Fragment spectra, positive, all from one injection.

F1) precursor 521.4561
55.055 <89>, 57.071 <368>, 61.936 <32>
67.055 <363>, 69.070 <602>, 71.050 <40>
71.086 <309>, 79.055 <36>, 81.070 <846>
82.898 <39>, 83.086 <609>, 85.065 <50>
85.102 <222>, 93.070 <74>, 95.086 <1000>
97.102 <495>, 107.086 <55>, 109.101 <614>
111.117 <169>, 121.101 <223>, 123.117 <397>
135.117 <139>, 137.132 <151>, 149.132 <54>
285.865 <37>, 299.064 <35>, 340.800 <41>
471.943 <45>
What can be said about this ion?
Ion C33H61O4+, likely [M+H-H2O]+ of C33H62O5; structure open. Retention time: 1339 s.
Fragment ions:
  149.132 C11H17+
  137.132 C10H17+
  135.117 C10H15+
  123.117 C9H15+
  121.101 C9H13+
  111.117 C8H15+
  109.101 C8H13+
  107.086 C8H11+
  97.102 C7H13+
  95.086 C7H11+
  93.070 C7H9+
  85.102 C6H13+
  85.065 C5H9O+
  83.086 C6H11+
  81.070 C6H9+
  71.086 C5H11+
  69.070 C5H9+
  67.055 C5H7+
  57.071 C4H9+
  55.055 C4H7+

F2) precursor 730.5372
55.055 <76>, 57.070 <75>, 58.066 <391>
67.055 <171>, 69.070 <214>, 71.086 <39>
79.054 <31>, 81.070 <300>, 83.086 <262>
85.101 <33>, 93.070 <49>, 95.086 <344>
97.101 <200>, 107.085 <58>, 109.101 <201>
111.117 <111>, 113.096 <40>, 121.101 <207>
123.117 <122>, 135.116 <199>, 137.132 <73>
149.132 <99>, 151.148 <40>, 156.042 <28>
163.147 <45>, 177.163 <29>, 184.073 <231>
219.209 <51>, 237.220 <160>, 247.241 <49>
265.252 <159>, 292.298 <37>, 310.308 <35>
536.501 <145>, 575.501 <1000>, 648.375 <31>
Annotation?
Ion C40H77NO8P+, likely [M+H]+ of C40H76NO8P; structure open. Class: Glycerophospholipids. Retention time: 1339 s.
Fragment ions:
  575.501 C37H67O4+ (C3H10NO4P lost)
  536.501 C34H66NO3+ (C6H11O5P lost)
  265.252 C18H33O+
  247.241 C18H31+
  237.220 C16H29O+
  184.073 C5H15NO4P+
  163.147 C12H19+
  149.132 C11H17+
  137.132 C10H17+
  135.116 C10H15+
  123.117 C9H15+
  121.101 C9H13+
  113.096 C7H13O+
  111.117 C8H15+
  109.101 C8H13+
  107.085 C8H11+
  97.101 C7H13+
  95.086 C7H11+
  93.070 C7H9+
  83.086 C6H11+
  81.070 C6H9+
  69.070 C5H9+
  67.055 C5H7+
  58.066 C3H8N+
  57.070 C4H9+
  55.055 C4H7+
Candidates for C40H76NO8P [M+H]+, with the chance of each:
  PE-NMe(18:1(11Z)/16:1(9Z)), CCCCCCC=CCCCCCCCCCC(=O)OCC(COP(=O)(O)OCCNC)OC(=O)CCCCCCCC=CCCCCCC, p=0.17
  PE-NMe(16:1(9Z)/18:1(9Z)), CCCCCCC=CCCCCCCCC(=O)OCC(COP(=O)(O)OCCNC)OC(=O)CCCCCCCC=CCCCCCCCC, p=0.15
  other, p=0.68

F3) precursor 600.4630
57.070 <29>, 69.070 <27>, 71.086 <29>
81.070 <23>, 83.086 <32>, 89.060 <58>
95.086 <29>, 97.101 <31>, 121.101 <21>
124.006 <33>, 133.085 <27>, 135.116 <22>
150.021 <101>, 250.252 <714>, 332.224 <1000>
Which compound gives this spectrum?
The ion is C34H66NO5S+. Retention time: 1340 s.
Fragment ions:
  332.224 C17H34NO3S+
  250.252 C17H32N+
  150.021 C4H8NO3S+
Candidates, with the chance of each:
  Flavocristamide A, CC(C)CCCCCCCCCC=CC(O)C(CS(=O)(=O)O)NC(=O)CC(O)CCCCCCCCCCCC(C)C as [M+H-H2O]+, p=0.19
  CCCCCCCC=CCCCCCCCC(=O)NC(CS(=O)(=O)O)C(O)C=CCCCCCCCCCCCC as [M+H]+, p=0.05
  other, p=0.76

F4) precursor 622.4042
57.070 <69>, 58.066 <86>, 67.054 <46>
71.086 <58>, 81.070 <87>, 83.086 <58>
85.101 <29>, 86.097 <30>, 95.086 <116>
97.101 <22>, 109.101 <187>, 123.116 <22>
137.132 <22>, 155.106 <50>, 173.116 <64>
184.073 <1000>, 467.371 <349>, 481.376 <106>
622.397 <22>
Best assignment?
Ion C31H61NO9P+, likely [M+H]+ of C31H60NO9P; structure open. Retention time: 1344 s.
Fragment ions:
  481.376 C28H51NO5+•
  467.371 C28H51O5+ (C3H10NO4P lost)
  184.073 C5H15NO4P+
  173.116 C9H17O3+
  155.106 C9H15O2+
  109.101 C8H13+
  95.086 C7H11+
  83.086 C6H11+
  81.070 C6H9+
  71.086 C5H11+
  67.054 C5H7+
  58.066 C3H8N+
  57.070 C4H9+
Candidates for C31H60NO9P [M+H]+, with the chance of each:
  CCCCCCCCCCCCCCCC(=O)OCC(COP(=O)(O)OCCNC)OC(=O)CCCCCCCC=O (in silico), p=0.22
  other, p=0.78

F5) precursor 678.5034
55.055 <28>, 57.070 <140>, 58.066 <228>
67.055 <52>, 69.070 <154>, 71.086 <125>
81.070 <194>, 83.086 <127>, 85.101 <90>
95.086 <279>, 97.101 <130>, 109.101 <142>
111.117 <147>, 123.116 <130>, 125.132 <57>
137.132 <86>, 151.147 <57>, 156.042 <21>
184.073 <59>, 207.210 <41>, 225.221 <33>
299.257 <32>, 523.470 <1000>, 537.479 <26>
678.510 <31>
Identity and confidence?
Ion C36H73NO8P+, likely [M+H]+ of C36H72NO8P; structure open. Class: Glycerophospholipids. Retention time: 1344 s.
Fragment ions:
  678.510 C36H73NO8P+ (precursor)
  523.470 C33H63O4+ (C3H10NO4P lost)
  207.210 C15H27+
  184.073 C5H15NO4P+
  151.147 C11H19+
  137.132 C10H17+
  125.132 C9H17+
  123.116 C9H15+
  111.117 C8H15+
  109.101 C8H13+
  97.101 C7H13+
  95.086 C7H11+
  85.101 C6H13+
  83.086 C6H11+
  81.070 C6H9+
  71.086 C5H11+
  69.070 C5H9+
  67.055 C5H7+
  58.066 C3H8N+
  57.070 C4H9+
Candidates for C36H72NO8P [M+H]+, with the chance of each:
  CCCCCCCCCCCCCCC(=O)OCC(COP(=O)(O)OCCNC)OC(=O)CCCCCCCCCCCCCC, p=0.18
  CCCCCCCCCCCCCCC(=O)OCC(COP(=O)(O)OCCCN)OC(=O)CCCCCCCCCCCCCC, p=0.11
  CCCCCCCCCCCCCCCC(=O)OC(COC(=O)CCCCCCCCCCCCC)COP(=O)(O)OCCCN, p=0.03
  other, p=0.68

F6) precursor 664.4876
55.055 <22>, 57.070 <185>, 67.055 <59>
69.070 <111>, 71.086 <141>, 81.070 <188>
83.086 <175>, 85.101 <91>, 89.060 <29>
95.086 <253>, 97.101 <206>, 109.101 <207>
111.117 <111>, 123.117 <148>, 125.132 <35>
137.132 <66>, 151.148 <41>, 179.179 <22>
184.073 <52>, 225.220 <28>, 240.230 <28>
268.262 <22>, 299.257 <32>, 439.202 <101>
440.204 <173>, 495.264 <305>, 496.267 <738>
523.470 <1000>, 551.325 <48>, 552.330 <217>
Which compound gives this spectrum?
The ion is C35H71NO8P+. Class: Glycerophospholipids. Retention time: 1346 s.
Fragment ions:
  523.470 C33H63O4+ (C2H8NO4P lost)
  184.073 C5H15NO4P+
  151.148 C11H19+
  137.132 C10H17+
  123.117 C9H15+
  111.117 C8H15+
  109.101 C8H13+
  97.101 C7H13+
  95.086 C7H11+
  85.101 C6H13+
  83.086 C6H11+
  81.070 C6H9+
  71.086 C5H11+
  69.070 C5H9+
  67.055 C5H7+
  57.070 C4H9+

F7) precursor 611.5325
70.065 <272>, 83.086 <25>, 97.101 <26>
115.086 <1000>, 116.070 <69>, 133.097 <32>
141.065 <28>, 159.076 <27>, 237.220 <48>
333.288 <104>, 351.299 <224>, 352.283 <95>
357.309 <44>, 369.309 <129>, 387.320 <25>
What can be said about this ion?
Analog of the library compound (CCCCCCCCCCCCCCC(=O)OC(CCCCCCC)CCCCCCC(=O)NC(CCCN)C(=O)O); mass difference +14.0157, +CH2. So [M+H]+ of C36H70N2O5. Likely change: one more CH2 (methylated form or homolog). Treat the relationship as a lead only. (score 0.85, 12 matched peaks). Retention time: 1347 s.
Fragment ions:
  369.309 C21H41N2O3+
  352.283 C21H38NO3+
  351.299 C21H39N2O2+
  333.288 C21H37N2O+
  237.220 C16H29O+
  159.076 C6H11N2O3+
  141.065 C6H9N2O2+
  133.097 C5H13N2O2+
  116.070 C5H10NO2+
  115.086 C5H11N2O+
  70.065 C4H8N+

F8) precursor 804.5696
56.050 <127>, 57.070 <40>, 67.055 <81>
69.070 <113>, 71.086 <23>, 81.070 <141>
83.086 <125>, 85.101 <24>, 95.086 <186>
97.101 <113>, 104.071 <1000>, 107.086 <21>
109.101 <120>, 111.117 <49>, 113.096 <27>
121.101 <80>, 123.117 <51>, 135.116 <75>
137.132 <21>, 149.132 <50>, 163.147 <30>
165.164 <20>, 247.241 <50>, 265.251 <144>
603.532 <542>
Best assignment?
Ion C43H83NO10P+, likely [M+H]+ of C43H82NO10P; structure open. Retention time: 1348 s.
Fragment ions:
  603.532 C39H71O4+
  265.251 C18H33O+
  247.241 C18H31+
  149.132 C11H17+
  135.116 C10H15+
  123.117 C9H15+
  121.101 C9H13+
  111.117 C8H15+
  109.101 C8H13+
  104.071 C4H10NO2+
  97.101 C7H13+
  95.086 C7H11+
  83.086 C6H11+
  81.070 C6H9+
  69.070 C5H9+
  67.055 C5H7+
  57.070 C4H9+
  56.050 C3H6N+
Candidates, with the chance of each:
  CCCCCCCCC=CCCCCCCCC(=O)OCC(COP(=O)(O)OCC(N)(CO)CO)OC(=O)CCCCCCCC=CCCCCCCCC as [M+H]+, p=0.30
  CCCCCCCCC=CCCCCCCCC(=O)OCC(COP(=O)(O)OCC(C)C(=O)O)OC(=O)CCCCCCCC=CCCCCCCCC as [M+NH4]+, p=0.05
  other, p=0.65

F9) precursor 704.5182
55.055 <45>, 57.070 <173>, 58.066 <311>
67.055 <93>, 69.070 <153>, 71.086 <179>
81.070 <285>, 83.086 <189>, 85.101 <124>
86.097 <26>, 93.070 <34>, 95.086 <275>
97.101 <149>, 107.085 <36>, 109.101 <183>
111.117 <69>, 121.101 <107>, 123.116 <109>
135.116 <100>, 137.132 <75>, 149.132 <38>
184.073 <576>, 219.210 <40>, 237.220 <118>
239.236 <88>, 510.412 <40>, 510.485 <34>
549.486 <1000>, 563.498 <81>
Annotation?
The ion is C38H75NO8P+. Retention time: 1349 s.
Fragment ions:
  549.486 C35H65O4+ (C3H10NO4P lost)
  239.236 C16H31O+
  184.073 C5H15NO4P+
  137.132 C10H17+
  135.116 C10H15+
  123.116 C9H15+
  121.101 C9H13+
  111.117 C8H15+
  109.101 C8H13+
  97.101 C7H13+
  95.086 C7H11+
  85.101 C6H13+
  83.086 C6H11+
  81.070 C6H9+
  71.086 C5H11+
  69.070 C5H9+
  67.055 C5H7+
  58.066 C3H8N+
  57.070 C4H9+
  55.055 C4H7+

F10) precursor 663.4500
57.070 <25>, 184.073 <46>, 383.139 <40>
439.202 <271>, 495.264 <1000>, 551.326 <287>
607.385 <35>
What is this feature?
C42H63O4P, seen as [M+H]+. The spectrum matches Tris(2,4-di-tert-butylphenyl)phosphate, CC(C)(C)c1ccc(OP(=O)(Oc2ccc(C(C)(C)C)cc2C(C)(C)C)Oc2ccc(C(C)(C)C)cc2C(C)(C)C)c(C(C)(C)C)c1 (MSI level 2). Isomers are not excluded. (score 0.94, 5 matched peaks). Retention time: 1349 s.
Fragment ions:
  551.326 C34H48O4P+ (C8H16 lost)
  495.264 C30H40O4P+ (C12H24 lost)
  439.202 C26H32O4P+
  383.139 C22H24O4P+

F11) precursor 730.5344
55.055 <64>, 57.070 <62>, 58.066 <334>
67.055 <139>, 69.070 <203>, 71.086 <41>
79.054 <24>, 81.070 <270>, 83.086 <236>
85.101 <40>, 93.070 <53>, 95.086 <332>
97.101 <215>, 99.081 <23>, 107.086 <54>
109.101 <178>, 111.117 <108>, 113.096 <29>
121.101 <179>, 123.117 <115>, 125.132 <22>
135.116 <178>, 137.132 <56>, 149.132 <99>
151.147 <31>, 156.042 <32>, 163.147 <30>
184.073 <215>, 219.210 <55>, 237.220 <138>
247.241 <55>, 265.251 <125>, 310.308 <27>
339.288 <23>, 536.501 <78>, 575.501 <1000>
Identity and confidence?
Ion C40H77NO8P+, likely [M+H]+ of C40H76NO8P; structure open. Retention time: 1350 s.
Fragment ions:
  575.501 C37H67O4+ (C3H10NO4P lost)
  536.501 C34H66NO3+ (C6H11O5P lost)
  265.251 C18H33O+
  247.241 C18H31+
  237.220 C16H29O+
  219.210 C16H27+
  184.073 C5H15NO4P+
  149.132 C11H17+
  137.132 C10H17+
  135.116 C10H15+
  123.117 C9H15+
  121.101 C9H13+
  111.117 C8H15+
  109.101 C8H13+
  107.086 C8H11+
  97.101 C7H13+
  95.086 C7H11+
  93.070 C7H9+
  83.086 C6H11+
  81.070 C6H9+
  71.086 C5H11+
  69.070 C5H9+
  67.055 C5H7+
  58.066 C3H8N+
  57.070 C4H9+
  55.055 C4H7+
Candidates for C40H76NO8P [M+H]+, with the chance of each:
  PE-NMe(18:1(11Z)/16:1(9Z)), CCCCCCC=CCCCCCCCCCC(=O)OCC(COP(=O)(O)OCCNC)OC(=O)CCCCCCCC=CCCCCCC, p=0.17
  PE-NMe(16:1(9Z)/18:1(9Z)), CCCCCCC=CCCCCCCCC(=O)OCC(COP(=O)(O)OCCNC)OC(=O)CCCCCCCC=CCCCCCCCC, p=0.15
  other, p=0.68

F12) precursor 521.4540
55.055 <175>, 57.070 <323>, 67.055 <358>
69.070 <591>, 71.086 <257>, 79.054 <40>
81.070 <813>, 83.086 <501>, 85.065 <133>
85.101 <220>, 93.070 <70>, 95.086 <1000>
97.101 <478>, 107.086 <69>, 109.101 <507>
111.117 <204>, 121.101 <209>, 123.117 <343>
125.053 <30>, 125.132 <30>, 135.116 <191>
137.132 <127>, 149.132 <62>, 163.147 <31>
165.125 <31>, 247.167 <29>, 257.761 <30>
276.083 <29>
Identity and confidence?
The ion is C33H61O4+. Retention time: 1350 s.
Fragment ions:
  149.132 C11H17+
  137.132 C10H17+
  135.116 C10H15+
  123.117 C9H15+
  121.101 C9H13+
  111.117 C8H15+
  109.101 C8H13+
  107.086 C8H11+
  97.101 C7H13+
  95.086 C7H11+
  93.070 C7H9+
  85.101 C6H13+
  85.065 C5H9O+
  83.086 C6H11+
  81.070 C6H9+
  79.054 C6H7+
  71.086 C5H11+
  69.070 C5H9+
  67.055 C5H7+
  57.070 C4H9+
  55.055 C4H7+

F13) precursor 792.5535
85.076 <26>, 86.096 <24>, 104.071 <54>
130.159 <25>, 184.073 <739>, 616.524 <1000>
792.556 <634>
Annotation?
Level 4: C45H79NO8P+. Retention time: 1351 s.
Fragment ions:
  792.556 C45H79NO8P+ (precursor)
  184.073 C5H15NO4P+
  104.071 C4H10NO2+

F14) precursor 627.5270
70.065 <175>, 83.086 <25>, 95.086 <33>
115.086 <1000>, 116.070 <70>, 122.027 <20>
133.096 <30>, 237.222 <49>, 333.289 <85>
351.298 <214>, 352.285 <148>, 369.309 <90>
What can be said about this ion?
Ion C36H71N2O6+, likely [M+H]+ of C36H70N2O6; structure open. Retention time: 1352 s.
Fragment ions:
  369.309 C21H41N2O3+
  352.285 C21H38NO3+
  333.289 C21H37N2O+
  237.222 C16H29O+
  116.070 C5H10NO2+
  115.086 C5H11N2O+
  70.065 C4H8N+

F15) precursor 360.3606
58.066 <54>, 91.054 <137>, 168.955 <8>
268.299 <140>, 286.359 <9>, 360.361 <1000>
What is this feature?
Cetalkonium, CCCCCCCCCCCCCCCC[N+](C)(C)Cc1ccccc1 or a close isomer (C25H46N, [M]+). Retention time: 1353 s.
Fragment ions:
  360.361 C25H46N+ (precursor)
  268.299 C18H38N+ (C7H8 lost)
  91.054 C7H7+
  58.066 C3H8N+
Candidates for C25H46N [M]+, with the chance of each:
  Cetalkonium, CCCCCCCCCCCCCCCC[N+](C)(C)Cc1ccccc1, p=0.97
  other, p=0.03

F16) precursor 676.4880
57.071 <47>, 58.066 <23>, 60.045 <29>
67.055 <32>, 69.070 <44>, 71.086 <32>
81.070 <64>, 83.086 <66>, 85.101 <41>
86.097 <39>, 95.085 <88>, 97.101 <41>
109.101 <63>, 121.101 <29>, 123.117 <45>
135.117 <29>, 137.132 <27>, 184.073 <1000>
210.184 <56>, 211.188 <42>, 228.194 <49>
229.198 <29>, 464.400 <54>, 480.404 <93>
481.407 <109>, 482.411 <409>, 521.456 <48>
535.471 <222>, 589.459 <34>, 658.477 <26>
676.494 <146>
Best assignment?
The ion is C36H71NO8P+. Class: Glycerophospholipids. Retention time: 1354 s.
Fragment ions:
  676.494 C36H71NO8P+ (precursor)
  535.471 C34H63O4+ (C2H8NO4P lost)
  521.456 C33H61O4+ (C3H10NO4P lost)
  480.404 C29H54NO4+ (C7H17O4P lost)
  210.184 C13H24NO+
  184.073 C5H15NO4P+
  123.117 C9H15+
  109.101 C8H13+
  97.101 C7H13+
  95.085 C7H11+
  85.101 C6H13+
  83.086 C6H11+
  81.070 C6H9+
  69.070 C5H9+
  57.071 C4H9+

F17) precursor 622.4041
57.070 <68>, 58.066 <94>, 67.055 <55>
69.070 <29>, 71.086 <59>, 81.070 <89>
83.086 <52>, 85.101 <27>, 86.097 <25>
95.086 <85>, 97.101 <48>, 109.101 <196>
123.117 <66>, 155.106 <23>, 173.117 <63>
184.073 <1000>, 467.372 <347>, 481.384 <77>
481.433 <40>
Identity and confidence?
The ion is C31H61NO9P+. Retention time: 1354 s.
Fragment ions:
  467.372 C28H51O5+ (C3H10NO4P lost)
  184.073 C5H15NO4P+
  173.117 C9H17O3+
  123.117 C9H15+
  109.101 C8H13+
  97.101 C7H13+
  95.086 C7H11+
  83.086 C6H11+
  81.070 C6H9+
  71.086 C5H11+
  67.055 C5H7+
  58.066 C3H8N+
  57.070 C4H9+

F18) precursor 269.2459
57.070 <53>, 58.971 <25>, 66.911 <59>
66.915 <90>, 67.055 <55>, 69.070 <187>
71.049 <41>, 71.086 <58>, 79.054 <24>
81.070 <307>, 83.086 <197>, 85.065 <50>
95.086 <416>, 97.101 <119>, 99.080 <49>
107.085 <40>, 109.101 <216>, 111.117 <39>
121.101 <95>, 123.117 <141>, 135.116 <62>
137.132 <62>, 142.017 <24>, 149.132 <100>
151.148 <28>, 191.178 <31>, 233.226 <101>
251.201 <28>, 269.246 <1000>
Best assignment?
The ion is C17H33O2+. Retention time: 1354 s.
Fragment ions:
  269.246 C17H33O2+ (precursor)
  233.226 C17H29+ (2 H2O lost)
  191.178 C14H23+ (C3H10O2 lost)
  151.148 C11H19+ (C6H14O2 lost)
  137.132 C10H17+ (C7H16O2 lost)
  135.116 C10H15+ (C7H18O2 lost)
  123.117 C9H15+ (C8H18O2 lost)
  121.101 C9H13+ (C8H20O2 lost)
  111.117 C8H15+ (C9H18O2 lost)
  109.101 C8H13+ (C9H20O2 lost)
  107.085 C8H11+ (C9H22O2 lost)
  99.080 C6H11O+ (C11H22O lost)
  97.101 C7H13+ (C10H20O2 lost)
  95.086 C7H11+ (C10H22O2 lost)
  85.065 C5H9O+ (C12H24O lost)
  83.086 C6H11+ (C11H22O2 lost)
  81.070 C6H9+ (C11H24O2 lost)
  79.054 C6H7+ (C11H26O2 lost)
  71.086 C5H11+ (C12H22O2 lost)
  71.049 C4H7O+ (C13H26O lost)
  69.070 C5H9+
  67.055 C5H7+
  57.070 C4H9+

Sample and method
Organism or sample type: Limimaricola aestuariicola
MS platform: Q Exactive Plus
Preparation in this study: Bacterial metabolite extracts analysed on a Q Exactive Plus LC-MS/MS.
Setting: Wadden Sea isolate
Material: bacterial metabolite extract
Project: microbeMASST submission MPI Bremen
